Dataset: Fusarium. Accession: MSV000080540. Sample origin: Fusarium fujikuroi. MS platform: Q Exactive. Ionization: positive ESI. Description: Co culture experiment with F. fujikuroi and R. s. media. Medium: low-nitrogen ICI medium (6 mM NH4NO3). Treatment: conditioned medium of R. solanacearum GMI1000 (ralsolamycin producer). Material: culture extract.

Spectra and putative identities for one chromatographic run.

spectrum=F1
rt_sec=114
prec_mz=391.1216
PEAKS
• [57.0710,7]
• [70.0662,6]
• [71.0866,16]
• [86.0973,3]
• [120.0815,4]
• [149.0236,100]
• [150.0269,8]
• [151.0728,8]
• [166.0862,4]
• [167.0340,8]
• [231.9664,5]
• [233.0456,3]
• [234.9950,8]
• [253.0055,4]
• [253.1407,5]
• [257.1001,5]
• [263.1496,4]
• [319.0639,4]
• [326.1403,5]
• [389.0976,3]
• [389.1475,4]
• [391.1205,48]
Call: Not annotated.

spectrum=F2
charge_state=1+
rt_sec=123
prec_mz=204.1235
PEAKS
• [60.0455,10] <C2H6NO+>
• [67.0552,6] <C5H7+>
• [69.0345,10] <C4H5O+>
• [73.0658,39] <C4H9O+>
• [84.0452,8] <C4H6NO+>
• [84.0816,16] <C5H10N+>
• [85.0292,72] <C4H5O2+>
• [85.0656,30] <C5H9O+>
• [97.0291,5] <C5H5O2+>
• [102.0920,90] <C5H12NO+>
• [103.0396,9] <C4H7O3+>
• [103.0952,5]
• [109.0289,5] <C6H5O2+ (loss of C3H13NO2)>
• [126.0918,16] <C7H12NO+ (loss of C2H6O3)>
• [127.0394,9] <C6H7O3+ (loss of C3H11NO)>
• [130.0502,10] <C5H8NO3+ (loss of C4H10O)>
• [131.0343,12] <C5H7O4+ (loss of C4H11N)>
• [144.1021,100] <C7H14NO2+ (loss of C2H4O2)>
• [145.1056,8]
• [178.0491,8]
• [185.0811,7]
• [186.1128,8] <C9H16NO3+ (loss of H2O)>
Call: Tentative composition C9H18NO4+. Likely class: Carboxylic acids and derivatives. Estimated probability 0.89.

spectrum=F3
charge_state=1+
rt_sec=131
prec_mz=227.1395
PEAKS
• [70.0662,10] <C4H8N+>
• [72.0818,2] <C4H10N+>
• [73.0658,2] <C4H9O+>
• [79.0222,2]
• [84.0452,2] <C4H6NO+>
• [86.0609,24] <C4H8NO+>
• [86.0973,9] <C5H12N+>
• [113.0602,4] <C6H9O2+>
• [114.0554,6] <C5H8NO2+>
• [114.0918,3] <C6H12NO+>
• [116.0711,3] <C5H10NO2+>
• [128.0711,6] <C6H10NO2+ (loss of C5H9NO)>
• [141.1026,4] <C7H13N2O+ (loss of C4H6O2)>
• [156.0656,7] <C7H10NO3+ (loss of C4H9N)>
• [157.0110,8]
• [157.0473,3]
• [199.1446,5] <C10H19N2O2+ (loss of CO)>
• [207.0769,3]
• [209.0934,3]
• [209.1286,2] <C11H17N2O2+ (loss of H2O)>
• [211.1081,7] <C10H15N2O3+ (loss of CH4)>
• [227.1392,100] <C11H19N2O3+ (precursor)>
Call: C11H19N2O3+; most likely C11H18N2O3 as [M+H]+. No structure assigned. Likely class: Carboxylic acids and derivatives. Estimated probability 0.96.
Ranked candidates for C11H18N2O3 [M+H]+: 15% cyclo(L-Leu-L-4-Hyp), CC(C)CC1NC(=O)C2CC(O)CN2C1=O | 13% CC(C)CC1NC(=O)C2C(O)CCN2C1=O | 6% CCC(C)C1NC(=O)C2C(O)CCN2C1=O | 6% CCC(C)C1NC(=O)C2CCC(O)N2C1=O | 5% CCC(C)C1NC(=O)C2CC(O)CN2C1=O | 55% not listed

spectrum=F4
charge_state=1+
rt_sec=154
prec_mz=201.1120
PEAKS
• [69.0344,4]
• [73.0293,4]
• [73.0657,52] <C4H9O+>
• [81.0343,4] <C5H5O+>
• [83.0499,20] <C5H7O+>
• [87.0447,4]
• [97.0290,6] <C5H5O2+>
• [99.0447,5] <C5H7O2+>
• [101.0240,34] <C4H5O3+>
• [101.0603,35] <C5H9O2+>
• [109.0288,28] <C6H5O2+ (loss of C4H12O2)>
• [110.0322,4]
• [111.0444,44] <C6H7O2+ (loss of C4H10O2)>
• [111.0807,3]
• [112.0477,3]
• [127.0393,3]
• [129.0551,100] <C6H9O3+ (loss of C4H8O)>
• [130.0583,7]
• [139.0756,60] <C8H11O2+ (loss of C2H6O2)>
• [140.0788,14]
• [181.0860,9]
• [201.1122,55] <C10H17O4+ (precursor)>
Call: The ion is C10H17O4+. Estimated probability 0.97.
Ranked candidates for C10H16O4 [M+H]+: 10% 1,6-dioxacyclododecane-7,12-dione, O=C1CCCCC(=O)OCCCCO1 | 90% not listed

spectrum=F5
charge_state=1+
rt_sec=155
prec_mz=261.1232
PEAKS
• [68.0505,20] <C4H6N+>
• [70.0661,21] <C4H8N+>
• [72.0818,5] <C4H10N+>
• [86.0608,47] <C4H8NO+>
• [86.0972,5] <C5H12N+>
• [107.0498,5] <C7H7O+>
• [115.0394,7] <C5H7O3+>
• [116.0710,15] <C5H10NO2+>
• [120.0812,100] <C8H10N+>
• [121.0846,8]
• [136.0761,22] <C8H10NO+>
• [157.0762,10] <C10H9N2+>
• [175.0868,12] <C10H11N2O+ (loss of C4H6O2)>
• [187.1233,21] <C12H15N2+ (loss of C2H2O3)>
• [203.0817,16] <C11H11N2O2+ (loss of C3H6O)>
• [215.1181,39] <C13H15N2O+ (loss of CH2O2)>
• [216.1214,6]
• [233.1284,13] <C13H17N2O2+ (loss of CO)>
• [235.1441,5]
• [243.1120,6]
• [245.0920,17] <C13H13N2O3+ (loss of CH4)>
• [261.1232,69] <C14H17N2O3+ (precursor)>
Call: The ion is C14H17N2O3+. Likely class: Carboxylic acids and derivatives. Estimated probability 1.00.

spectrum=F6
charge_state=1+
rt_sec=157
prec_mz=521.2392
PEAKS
• [68.0505,2]
• [86.0608,11] <C4H8NO+>
• [120.0813,18] <C8H10N+>
• [187.1233,4]
• [215.1182,16] <C13H15N2O+>
• [216.1213,2]
• [233.1284,7] <C13H17N2O2+>
• [243.1125,3]
• [261.1234,100] <C14H17N2O3+>
• [262.1266,16]
Call: The ion is C28H33N4O6+. Likely class: Carboxylic acids and derivatives. Estimated probability 1.00.

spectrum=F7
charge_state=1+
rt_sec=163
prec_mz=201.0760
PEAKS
• [69.0345,4] <C4H5O+>
• [73.0294,5] <C3H5O2+>
• [73.0657,83] <C4H9O+>
• [81.0343,8] <C5H5O+>
• [83.0499,13] <C5H7O+>
• [97.0291,10] <C5H5O2+>
• [99.0448,11] <C5H7O2+>
• [101.0240,65] <C4H5O3+>
• [101.0603,68] <C5H9O2+>
• [102.0636,4]
• [109.0288,24] <C6H5O2+ (loss of C3H8O3)>
• [111.0444,34] <C6H7O2+ (loss of C3H6O3)>
• [113.0601,5] <C6H9O2+ (loss of C3H4O3)>
• [127.0393,11] <C6H7O3+ (loss of C3H6O2)>
• [129.0550,100] <C6H9O3+ (loss of C3H4O2)>
• [130.0584,7]
• [139.0756,58] <C8H11O2+ (loss of CH2O3)>
• [140.0789,9]
• [155.0702,4]
• [181.0860,16]
• [199.0965,8]
• [201.0759,18] <C9H13O5+ (precursor)>
Call: Tentative composition C9H13O5+. Estimated probability 0.82.

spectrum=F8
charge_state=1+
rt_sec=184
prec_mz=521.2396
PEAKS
• [86.0609,10] <C4H8NO+>
• [120.0813,12] <C8H10N+>
• [233.1285,4]
• [261.1234,100] <C14H17N2O3+>
• [262.1267,16]
• [333.0541,4]
• [336.0522,3]
Call: The ion is C28H33N4O6+. Likely class: Carboxylic acids and derivatives. Estimated probability 1.00.

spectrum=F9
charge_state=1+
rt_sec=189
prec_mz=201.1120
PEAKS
• [73.0294,4]
• [73.0658,51] <C4H9O+>
• [81.0343,3]
• [83.0499,21] <C5H7O+>
• [85.0292,9] <C4H5O2+>
• [86.0608,12]
• [87.0448,4] <C4H7O2+>
• [101.0240,31] <C4H5O3+>
• [101.0604,50] <C5H9O2+>
• [109.0288,3]
• [111.0445,54] <C6H7O2+ (loss of C4H10O2)>
• [112.0476,4]
• [113.0601,3]
• [129.0551,100] <C6H9O3+ (loss of C4H8O)>
• [130.0585,7]
• [139.0757,8] <C8H11O2+ (loss of C2H6O2)>
• [141.0912,54] <C8H13O2+ (loss of C2H4O2)>
• [142.0947,5]
• [155.0704,4] <C8H11O3+ (loss of C2H6O)>
• [161.0709,8]
• [199.1090,4]
• [201.1125,45]
Call: The ion is C10H17O4+. Estimated probability 0.97.

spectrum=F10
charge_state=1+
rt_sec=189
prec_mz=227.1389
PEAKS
• [61.0117,1]
• [68.0504,2] <C4H6N+>
• [86.0608,13] <C4H8NO+>
• [86.0972,45] <C5H12N+>
• [87.1005,2]
• [114.0554,6] <C5H8NO2+>
• [114.0918,1]
• [136.1124,1]
• [137.0599,1]
• [142.9507,1]
• [153.1386,3] <C9H17N2+ (loss of C2H2O3)>
• [154.0863,2] <C8H12NO2+ (loss of C3H7NO)>
• [163.9402,1]
• [170.0817,1]
• [181.1337,5] <C10H17N2O+ (loss of CH2O2)>
• [181.9507,1]
• [183.1130,3] <C9H15N2O2+ (loss of C2H4O)>
• [198.0516,2]
• [199.1445,5] <C10H19N2O2+ (loss of CO)>
• [204.9655,2]
• [209.1285,1]
• [227.1390,100] <C11H19N2O3+ (precursor)>
Call: The ion is C11H19N2O3+. Likely class: Carboxylic acids and derivatives. Estimated probability 1.00.

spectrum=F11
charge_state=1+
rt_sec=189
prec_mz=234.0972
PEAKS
• [67.0553,4] <C5H7+>
• [73.0658,7] <C4H9O+>
• [79.0221,3]
• [83.0500,3]
• [87.0449,2]
• [101.0604,12] <C5H9O2+>
• [107.0498,4] <C7H7O+>
• [111.0446,21] <C6H7O2+>
• [113.0602,4] <C6H9O2+>
• [121.0653,9] <C8H9O+>
• [129.0551,100] <C6H9O3+>
• [130.0583,8]
• [143.0706,3]
• [155.0704,3]
• [168.0494,3]
• [171.0654,26] <C8H11O4+ (loss of CH5NO2)>
• [172.0687,2]
• [189.0761,8] <C8H13O5+ (loss of CH3NO)>
• [201.0761,4]
• [217.0707,4]
Call: C9H16NO6+; most likely C9H12O6 as [M+NH4]+. No structure assigned. Estimated probability 0.90.

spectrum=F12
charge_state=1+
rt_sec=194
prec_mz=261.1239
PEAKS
• [73.0658,3]
• [86.0609,34] <C4H8NO+>
• [114.0554,14] <C5H8NO2+>
• [120.0813,100] <C8H10N+>
• [121.0847,9]
• [131.0497,2]
• [170.0688,5]
• [202.1077,3]
• [233.1286,9] <C13H17N2O2+ (loss of CO)>
• [261.1235,85] <C14H17N2O3+ (precursor)>
Call: The ion is C14H17N2O3+. Likely class: Carboxylic acids and derivatives. Estimated probability 1.00.

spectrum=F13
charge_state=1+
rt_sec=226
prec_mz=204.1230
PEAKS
• [73.0658,3]
• [85.0292,3]
• [86.0972,100] <C5H12N+>
• [87.1004,6]
• [90.0558,3]
• [102.0556,4] <C4H8NO2+>
• [132.1023,16] <C6H14NO2+ (loss of C3H4O2)>
• [158.1177,96] <C8H16NO2+ (loss of CH2O2)>
• [159.1211,9]
Call: The ion is C9H18NO4+. Likely class: Carboxylic acids and derivatives. Estimated probability 1.00.

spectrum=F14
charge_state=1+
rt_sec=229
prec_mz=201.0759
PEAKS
• [71.0502,8] <C4H7O+>
• [73.0294,8] <C3H5O2+>
• [73.0658,86] <C4H9O+>
• [83.0500,12] <C5H7O+>
• [85.0293,9] <C4H5O2+>
• [86.0608,6]
• [99.0448,18] <C5H7O2+>
• [101.0241,58] <C4H5O3+>
• [101.0605,100] <C5H9O2+>
• [102.0637,6]
• [109.0290,11] <C6H5O2+ (loss of C3H8O3)>
• [111.0446,18] <C6H7O2+ (loss of C3H6O3)>
• [113.0603,11] <C6H9O2+ (loss of C3H4O3)>
• [127.0395,8] <C6H7O3+ (loss of C3H6O2)>
• [128.9512,6]
• [129.0551,33] <C6H9O3+ (loss of C3H4O2)>
• [139.0757,20] <C8H11O2+ (loss of CH2O3)>
• [141.0913,8]
• [153.1024,24]
• [184.0433,6]
• [199.0955,7]
• [201.0764,9] <C9H13O5+ (precursor)>
Call: Tentative composition C9H13O5+. Estimated probability 0.82.

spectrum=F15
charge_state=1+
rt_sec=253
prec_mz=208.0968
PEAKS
• [120.0813,100] <C8H10N+ phenylalanine immonium>
• [121.0845,9]
• [149.0598,2] <C9H9O2+ (loss of C2H5NO)>
• [162.0914,17] <C10H12NO+ (loss of CH2O2)>
• [166.0863,43] <C9H12NO2+ (loss of C2H2O)>
• [167.0898,5]
Call: Putatively N-acetylphenylalanine (C11H13NO3, [M+H]+): CC(=O)NC(Cc1ccccc1)C(=O)O Regioisomers cannot be ruled out by MS2. Belongs to Organic acids and derivatives > Carboxylic acids and derivatives.

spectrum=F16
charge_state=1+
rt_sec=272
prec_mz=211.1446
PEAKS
• [69.0709,3] <C5H9+>
• [70.0662,15] <C4H8N+>
• [72.0818,2] <C4H10N+>
• [86.0972,37] <C5H12N+>
• [87.1004,2]
• [88.0766,1]
• [98.0608,8] <C5H8NO+>
• [111.0446,1]
• [113.0600,1]
• [114.0919,2] <C6H12NO+ (loss of C5H7NO)>
• [139.0394,1]
• [141.0549,1]
• [166.1228,5] <C10H16NO+ (loss of CH3NO)>
• [167.1166,1]
• [169.0858,1]
• [171.1128,1]
• [181.1337,1]
• [183.1496,7] <C10H19N2O+ (loss of CO)>
• [185.1653,2]
• [194.0283,1]
• [194.1182,1]
• [211.1444,100] <C11H19N2O2+ (precursor)>
Call: C11H19N2O2+; most likely C11H18N2O2 as [M+H]+. No structure assigned. Likely class: Carboxylic acids and derivatives. Estimated probability 0.92.
Ranked candidates for C11H18N2O2 [M+H]+: 18% Cyclo(proline-leucine), CC(C)CC1NC(=O)C2CCCN2C1=O | 82% not listed

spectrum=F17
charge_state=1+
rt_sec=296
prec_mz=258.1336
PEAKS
• [73.0658,18] <C4H9O+>
• [83.0500,10] <C5H7O+>
• [86.0972,9]
• [87.0449,23] <C4H7O2+>
• [101.0604,13] <C5H9O2+>
• [113.0603,5] <C6H9O2+>
• [115.0394,28] <C5H7O3+>
• [115.0758,11] <C6H11O2+>
• [127.0759,5] <C7H11O2+>
• [130.0504,6]
• [135.0809,10] <C9H11O+>
• [139.0758,18] <C8H11O2+>
• [141.0913,13] <C8H13O2+>
• [155.0680,12]
• [156.0713,13]
• [163.0754,11] <C10H11O2+ (loss of C2H9NO3)>
• [181.0862,100] <C10H13O3+ (loss of C2H7NO2)>
• [182.0897,12]
• [187.0969,17] <C9H15O4+ (loss of C3H5NO)>
• [217.0496,5]
• [223.0967,13] <C12H15O4+ (loss of H2O + NH3)>
• [256.1237,23]
Call: C12H20NO5+; most likely C12H16O5 as [M+NH4]+. No structure assigned. Estimated probability 0.94.

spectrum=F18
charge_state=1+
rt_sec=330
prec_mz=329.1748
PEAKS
• [86.0973,15]
• [101.0606,17] <C5H9O2+>
• [115.0759,15] <C6H11O2+>
• [197.1301,16]
• [203.1066,14] <C13H15O2+>
• [209.1332,25] <C16H17+>
• [227.1797,18] <C17H23+>
• [239.1435,18] <C17H19O+ (loss of C3H6O3)>
• [241.1585,22] <C17H21O+ (loss of C3H4O3)>
• [255.1387,43] <C17H19O2+ (loss of C3H6O2)>
• [255.1748,28] <C18H23O+ (loss of C2H2O3)>
• [265.1592,27] <C19H21O+ (loss of CH2O2 + H2O)>
• [267.1399,34] <C18H19O2+ (loss of C2H6O2)>
• [269.1544,25] <C18H21O2+ (loss of C2H4O2)>
• [283.1693,90] <C19H23O2+ (loss of CH2O2)>
• [284.1724,21]
• [285.1497,34] <C18H21O3+ (loss of C2H4O)>
• [301.1803,24] <C19H25O3+ (loss of CO)>
• [311.1644,100] <C20H23O3+ (loss of H2O)>
• [312.1671,23]
• [313.1442,30] <C19H21O4+ (loss of CH4)>
• [327.2108,15]
Call: Precursor ion composition C20H25O4+; no structure assigned.

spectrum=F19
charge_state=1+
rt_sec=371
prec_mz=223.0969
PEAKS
• [73.0658,24] <C4H9O+>
• [83.0500,11] <C5H7O+>
• [101.0605,5] <C5H9O2+>
• [105.0706,8] <C8H9+>
• [109.0290,57] <C6H5O2+>
• [115.0758,10] <C6H11O2+>
• [121.0290,7] <C7H5O2+>
• [121.0653,20] <C8H9O+>
• [121.1016,10] <C9H13+>
• [131.0861,14] <C10H11+ (loss of C2H4O4)>
• [135.0808,7] <C9H11O+ (loss of C3H4O3)>
• [149.0964,21] <C10H13O+ (loss of C2H2O3)>
• [155.9750,8]
• [156.9833,7]
• [159.0806,15] <C11H11O+ (loss of CH2O2 + H2O)>
• [163.0755,8] <C10H11O2+ (loss of C2H4O2)>
• [177.0913,100] <C11H13O2+ (loss of CH2O2)>
• [177.9567,8]
• [178.0949,14]
• [181.0863,10] <C10H13O3+ (loss of C2H2O)>
• [200.9728,11]
• [205.0863,29] <C12H13O3+ (loss of H2O)>
Call: C12H15O4+; most likely C12H14O4 as [M+H]+. No structure assigned. Estimated probability 0.97.

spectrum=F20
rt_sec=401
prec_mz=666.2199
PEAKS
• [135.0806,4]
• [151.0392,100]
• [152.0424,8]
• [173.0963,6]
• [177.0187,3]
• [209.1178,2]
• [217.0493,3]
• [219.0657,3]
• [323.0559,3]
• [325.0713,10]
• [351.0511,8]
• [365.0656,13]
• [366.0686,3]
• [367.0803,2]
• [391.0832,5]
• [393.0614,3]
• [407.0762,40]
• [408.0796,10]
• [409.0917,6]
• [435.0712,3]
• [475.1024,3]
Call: No annotation.

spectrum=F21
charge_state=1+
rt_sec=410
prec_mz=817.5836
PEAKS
• [213.1645,4]
• [241.1948,2]
• [245.1528,2]
• [319.2429,3]
• [337.2524,8] <C24H33O+>
• [355.2632,100] <C24H35O2+>
• [356.2666,25]
• [373.2736,15] <C24H37O3+>
• [374.2766,4]
• [409.0523,10]
• [410.0564,2]
Call: The ion is C48H81O10+. Likely class: Steroids and steroid derivatives. Estimated probability 1.00.
Ranked candidates for C24H40O5 [2M+H]+: 30% cholic acid, CC(CCC(=O)O)C1CCC2C3C(O)CC4CC(O)CCC4(C)C3CC(O)C12C | 70% not listed

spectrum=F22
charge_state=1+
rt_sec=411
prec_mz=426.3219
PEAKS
• [59.0497,3]
• [115.0758,2]
• [121.0653,3]
• [158.0808,2]
• [159.1168,3]
• [207.1379,2]
• [213.1640,4] <C16H21+>
• [241.1949,3]
• [245.1539,2]
• [313.0343,4]
• [319.2422,4]
• [335.2377,3]
• [337.0718,3]
• [337.2525,11] <C24H33O+ (loss of H11NO4)>
• [338.2560,3]
• [340.1550,3]
• [355.2632,100] <C24H35O2+ (loss of H9NO3)>
• [356.2665,29]
• [357.2691,4]
• [373.2737,11] <C24H37O3+ (loss of 2 H2O + NH3)>
• [374.2768,2]
• [410.2686,2]
Call: [M+NH4]+ of C24H40O5: cholic acid, CC(CCC(=O)O)C1CCC2C3C(O)CC4CC(O)CCC4(C)C3CC(O)C12C, or an isomer much like it. Likely class: Steroids and steroid derivatives. Estimated probability 0.97.
Ranked candidates for C24H40O5 [M+NH4]+: 44% cholic acid, CC(CCC(=O)O)C1CCC2C3C(O)CC4CC(O)CCC4(C)C3CC(O)C12C | 10% Muricholic acid, CC(CCC(=O)O)C1CCC2C3C(O)C(O)C4CC(O)CCC4(C)C3CCC12C | 7% CC(CCC(=O)O)C1C(O)CC2C3C(O)CC4CCCCC4(C)C3CC(O)C21C | 5% CC(CCC(=O)O)C1CC(O)C2C3CCC4CC(O)CCC4(C)C3C(O)CC12C | 4% 1,3,12-Trihydroxycholan-24-oic acid, CC(CCC(=O)O)C1CCC2C3CCC4CC(O)CC(O)C4(C)C3CC(O)C12C | 30% not listed

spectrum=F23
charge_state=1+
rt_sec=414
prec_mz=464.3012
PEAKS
• [76.0403,26] <C2H6NO2+>
• [85.0654,6] <C5H9O+>
• [135.0807,10] <C9H11O+>
• [151.0391,6] <C8H7O3+>
• [158.0814,44] <C7H12NO3+>
• [197.1332,7] <C15H17+>
• [209.1173,23] <C12H17O3+>
• [209.1335,6] <C16H17+>
• [227.1431,22] <C16H19O+>
• [253.1588,12] <C18H21O+>
• [317.2268,26] <C24H29+>
• [318.2306,6]
• [335.2370,100] <C24H31O+>
• [336.2408,30]
• [337.2527,7] <C24H33O+>
• [353.2475,34] <C24H33O2+>
• [354.2498,9]
• [410.2691,63] <C26H36NO3+ (loss of 3 H2O)>
• [411.2723,19]
• [412.2824,6]
• [428.2794,66] <C26H38NO4+ (loss of 2 H2O)>
• [429.2826,20]
Call: C26H42NO6+; most likely C26H41NO6 as [M+H]+. No structure assigned. Likely class: Steroids and steroid derivatives. Estimated probability 0.91.
Ranked candidates for C26H41NO6 [M+H]+: 51% 7-oxo-glycodeoxycholate, CC(CCC(=O)NCC(=O)O)C1CCC2C3C(=O)CC4CC(O)CCC4(C)C3CC(O)C12C | 49% not listed

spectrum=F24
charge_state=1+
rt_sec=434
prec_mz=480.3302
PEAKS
• [90.0558,74] <C3H8NO2+>
• [128.0712,9]
• [172.0969,23] <C8H14NO3+>
• [199.1486,7] <C15H19+>
• [209.1169,7]
• [209.1334,12] <C16H17+>
• [213.1639,13] <C16H21+>
• [227.1433,18] <C16H19O+>
• [227.1784,9]
• [319.2423,31] <C24H31+>
• [320.2463,7]
• [327.0869,10]
• [335.2369,32]
• [337.2527,63] <C24H33O+>
• [338.2558,18]
• [408.2898,12]
• [410.2678,14]
• [426.3001,100] <C27H40NO3+ (loss of 3 H2O)>
• [427.3037,33]
• [428.2755,18]
• [435.1075,22]
• [436.1104,8]
Call: Formula C27H45NO6, ion [M+H]+. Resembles Ala-CA (CC(NC(=O)CCC(C)C1CCC2C3C(O)CC4CC(O)CCC4(C)C3CC(O)C12C)C(=O)O) but not peak for peak; possibly an isomer. Ambiguous: Cholylsarcosine (CC(CCC(=O)N(C)CC(=O)O)C1CCC2C3C(O)CC4CC(O)CCC4(C)C3CC(O)C12C) fits too.

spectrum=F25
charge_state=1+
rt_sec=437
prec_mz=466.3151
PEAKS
• [76.0403,23] <C2H6NO2+>
• [158.0813,20] <C7H12NO3+>
• [159.1173,6] <C12H15+>
• [198.1131,4]
• [199.1485,10] <C15H19+>
• [209.1328,20] <C16H17+>
• [211.1484,6] <C16H19+>
• [213.1640,15] <C16H21+>
• [225.1637,5] <C17H21+>
• [227.1433,24] <C16H19O+>
• [227.1788,13]
• [229.1588,5] <C16H21O+>
• [241.1947,7] <C18H25+>
• [243.1747,4]
• [295.2419,5]
• [319.2426,44] <C24H31+>
• [320.2460,13]
• [337.2527,87] <C24H33O+>
• [338.2562,26]
• [412.2847,100] <C26H38NO3+ (loss of 3 H2O)>
• [413.2879,33]
• [430.2962,6] <C26H40NO4+ (loss of 2 H2O)>
Call: [M+H]+ of C26H43NO6. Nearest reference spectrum glycocholic acid, C1CC(O)CC2CC(O)C3C(CC(O)C4(C)C(C(C)CCC(=O)NCC(=O)O)CCC34)C12C; the fit is partial, so an isomer is as likely. Belongs to Lipids and lipid-like molecules > Steroids and steroid derivatives.
